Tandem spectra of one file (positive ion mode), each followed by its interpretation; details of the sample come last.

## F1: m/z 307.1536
dominant (50-100%): 177.0547 [C10H9O3+],261.1487 [C16H21O3+ loss of CH2O2]. major (20-50%): 121.0290 [C7H5O2+],307.1536 [C17H23O5+ precursor]. minor (5-20%): 103.0393 [C4H7O3+],109.1022 [C8H13+],147.0444 [C9H7O2+],180.1014,181.1053,223.0604 [C11H11O5+ loss of C6H12],262.1520. trace (0-5%): 62.8854,70.9743,81.0705,91.0547,93.0704,107.0860,119.0870,144.1698,159.0438,178.0576,182.1185,205.1222 [C13H17O2+],231.1394 [C15H19O2+ loss of C2H4O3].
Best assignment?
Composition C17H23O5+; not identified further. Confidence 0.99. Retention time: 4.4 min.

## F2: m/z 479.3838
dominant (50-100%): 72.0816 [C4H10N+],479.3848 [C28H51N2O4+ precursor]. major (20-50%): 462.3592 [C28H48NO4+ loss of NH3]. minor (5-20%): 99.0810 [C6H11O+],109.1013 [C8H13+],119.0862 [C9H11+],133.1014 [C10H13+],258.3127,285.2583 [C21H33+],408.3228 [C25H44O4+•],425.3559,443.2720,443.3638 [C28H47N2O2+ loss of 2 H2O],444.3467 [C28H46NO3+ loss of H2O + NH3],461.3700.
Annotation?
C28H51N2O4+; most likely C28H50N2O4 as [M+H]+. No structure assigned. Confidence 0.91. Retention time: 3.6 min.
Structure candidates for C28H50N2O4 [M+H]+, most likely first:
CC(CCC(=O)NCCCCN)C1CCC2C3C(O)C(O)C4CC(O)CCC4(C)C3CCC12C (in silico), p=17%
Putrescine-CA, CC(CCC(=O)NCCCCN)C1CCC2C3C(O)CC4CC(O)CCC4(C)C3CC(O)C12C, p=4%
none of these, p=79%

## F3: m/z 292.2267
dominant (50-100%): 292.2271 [C18H30NO2+ precursor]. major (20-50%): 168.1020 [C9H14NO2+],274.2162 [C18H28NO+ loss of H2O]. minor (5-20%): 108.0814 [C7H10N+],147.0439 [C9H7O2+],150.0909 [C9H12NO+],151.1119 [C10H15O+]. trace (0-5%): 56.9658,65.9718,81.0704 [C6H9+],83.0365,107.0855 [C8H11+],126.0920 [C7H12NO+],133.1009 [C10H13+],137.0599 [C8H9O2+],167.9139,189.9468,205.1186.
What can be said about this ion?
Composition C18H30NO2+; not identified further. Confidence 0.97. Retention time: 4.0 min.

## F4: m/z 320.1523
dominant (50-100%): 148.0757 [C9H10NO+],166.0863 [C9H12NO2+],194.0812,201.0943 [C10H17O2S+],302.1416 [C14H24NO4S+ loss of H2O],320.1525 [C14H26NO5S+ precursor]. major (20-50%): 95.0862 [C7H11+],146.0271 [C5H8NO2S+],149.0793,167.0896,228.1055 [C11H18NO2S+ loss of C3H8O3]. minor (5-20%): 67.0551 [C5H7+],81.0705 [C6H9+],87.0270 [C4H7S+],100.0221 [C4H6NS+],107.0862 [C8H11+],121.1016 [C9H13+],124.0758 [C7H10NO+],149.0965 [C10H13O+],153.0735 [C9H13S+],172.0426 [C7H10NO2S+],182.0999 [C10H16NS+],195.0849,196.1158 [C11H18NS+],198.1488 [C11H20NO2+],214.1351,241.1225,242.1215 [C12H20NO2S+ loss of C2H6O3],256.1365 [C13H22NO2S+ loss of CH2O2 + H2O],270.1159 [C13H20NO3S+ loss of CH6O2],273.1604,274.1642,293.1217,301.1523. trace (0-5%): 132.0114 [C4H6NO2S+],189.1276 [C13H17O+].
Best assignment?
Ion formula probably C14H26NO5S+. Confidence 0.50. Retention time: 3.6 min.

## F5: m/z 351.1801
dominant (50-100%): 305.1747 [C18H25O4+ loss of CH2O2]. major (20-50%): 147.0441 [C9H7O2+],221.0806 [C12H13O4+],229.1221 [C15H17O2+]. minor (5-20%): 103.0394 [C4H7O3+],135.0441 [C8H7O2+],145.0287 [C9H5O2+],157.1012 [C12H13+],159.0442 [C10H7O2+],161.0600 [C10H9O2+],219.1382 [C14H19O2+],231.1382 [C15H19O2+],243.1389 [C16H19O2+],245.1535 [C16H21O2+],293.1749 [C17H25O4+ loss of C2H2O2],306.1783,333.2213,351.1792 [C19H27O6+ precursor]. trace (0-5%): 87.0448,95.0861 [C7H11+],107.0863,111.0808,121.0289,143.0862,147.0803 [C10H11O+],159.0805,165.0547,183.1178,187.0766,195.1177,209.1319,249.1467,267.0862,275.1642,284.2059,287.1635.
Which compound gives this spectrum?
Composition C19H27O6+; not identified further. Confidence 0.99. Retention time: 4.5 min.

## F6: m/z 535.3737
dominant (50-100%): 84.0814 [C5H10N+],535.3787 [C30H51N2O6+ precursor]. major (20-50%): 129.1024 [C6H13N2O+]. minor (5-20%): 95.0861 [C7H11+],101.1080 [C5H13N2+],105.0703 [C8H9+],107.0860 [C8H11+],109.1020 [C8H13+],121.1017 [C9H13+],123.0811,130.0865 [C6H12NO2+],145.1015 [C11H13+],147.1152,149.1328,159.1166 [C12H15+],161.1327 [C12H17+],173.1322 [C13H17+],185.1337 [C14H17+],196.8880,199.1486 [C15H19+],209.1329 [C16H17+],211.1491 [C16H19+],223.1484 [C17H19+],251.1803 [C19H23+],253.1950,269.1922,307.2428,317.2272,325.2534,335.2370,499.3529 [C30H47N2O4+ loss of 2 H2O],517.3638 [C30H49N2O5+ loss of H2O]. trace (0-5%): 133.1015 [C10H13+].
Identity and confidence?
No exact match. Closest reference: Lys-bMCA, CC(CCC(=O)NC(CCCCN)C(=O)O)C1CCC2C3C(O)C(O)C4CC(O)CCC4(C)C3CCC12C ([M+H]+ 537.3898), shifted by -2.0157 (-H2). So [M+H]+ of C30H50N2O6. The link is tentative. Retention time: 3.7 min.

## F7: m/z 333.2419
dominant (50-100%): 333.2425 [C21H33O3+ precursor]. minor (5-20%): 81.0705 [C6H9+],93.0703 [C7H9+],95.0861 [C7H11+],105.0704 [C8H9+],107.0860 [C8H11+],109.1015 [C8H13+],119.0858 [C9H11+],121.1016 [C9H13+],131.0854 [C10H11+],133.1012 [C10H13+],135.1169 [C10H15+],145.1011 [C11H13+],147.1171 [C11H15+],149.1327 [C11H17+],159.1169 [C12H15+],161.1325 [C12H17+],171.1169 [C13H15+],173.1322 [C13H17+],175.1484 [C13H19+],185.1323 [C14H17+],213.1631,269.1900,279.2102,287.2005,297.1852,297.2214 [C21H29O+ loss of 2 H2O],315.2321 [C21H31O2+ loss of H2O]. trace (0-5%): 67.0550 [C5H7+],139.0755 [C8H11O2+],149.0963,157.1014 [C12H13+],163.1120,189.1276,197.1329,269.2252.
Identity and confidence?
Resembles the [M+H-H2O]+ spectrum of Deoxycholic acid (CC(CCC(=O)O)C1CCC2C3CCC4CC(O)CCC4(C)C3CC(O)C12C, m/z 375.2894); the precursor differs by -C3H6. Ion formula C21H33O3+. The link is tentative. Retention time: 4.2 min.

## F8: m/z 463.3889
dominant (50-100%): 463.3893 [C28H51N2O3+ precursor]. major (20-50%): 72.0815 [C4H10N+],446.3622 [C28H48NO3+ loss of NH3]. minor (5-20%): 89.1076 [C4H13N2+],95.0861 [C7H11+],136.0617,428.3536 [C28H46NO2+ loss of H2O + NH3],445.3781,447.3664. trace (0-5%): 67.0548 [C5H7+],81.0705 [C6H9+],83.0857 [C6H11+],93.0706 [C7H9+],101.0602 [C5H9O2+],107.0854 [C8H11+],109.1015 [C8H13+],119.0858 [C9H11+],121.1017 [C9H13+],123.1173 [C9H15+],133.1015 [C10H13+],135.1162 [C10H15+],145.1014 [C11H13+],147.1170 [C11H15+],159.1166 [C12H15+],161.1319 [C12H17+],173.1323 [C13H17+],194.8576,211.1497,336.7937,345.7375,410.3387,427.3705 [C28H47N2O+ loss of 2 H2O].
Annotation?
C28H51N2O3+; most likely C28H50N2O3 as [M+H]+. No structure assigned. Likely class: Steroids and steroid derivatives. Confidence 0.94. Retention time: 4.0 min.
Structure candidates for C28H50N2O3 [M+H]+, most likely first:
CC(CCC(=O)NCCCCN)C1CCC2C3CC(O)C4CC(O)CCC4(C)C3CCC12C (in silico), p=18%
CCC1C(O)C2C3CCC(C(C)CCC(=O)NCCN)C3(C)CCC2C2(C)CCC(O)CC12, p=6%
none of these, p=76%

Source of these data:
Sample origin: Rattus norvegicus
Mass spectrometer: Q Exactive
Method: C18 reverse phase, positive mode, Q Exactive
Time: time point 3
Sleep: sleep deprivation
Extract: methanol-water methanol-water (1:1)
Latitude and longitude as deposited: 42.06 N, 87.67 W
Treatment: prebiotic diet (GOS and polydextrose)
Material: feces
Strain: Sprague Dawley
Dataset: ONR Primary - Stool and Plasma
MassIVE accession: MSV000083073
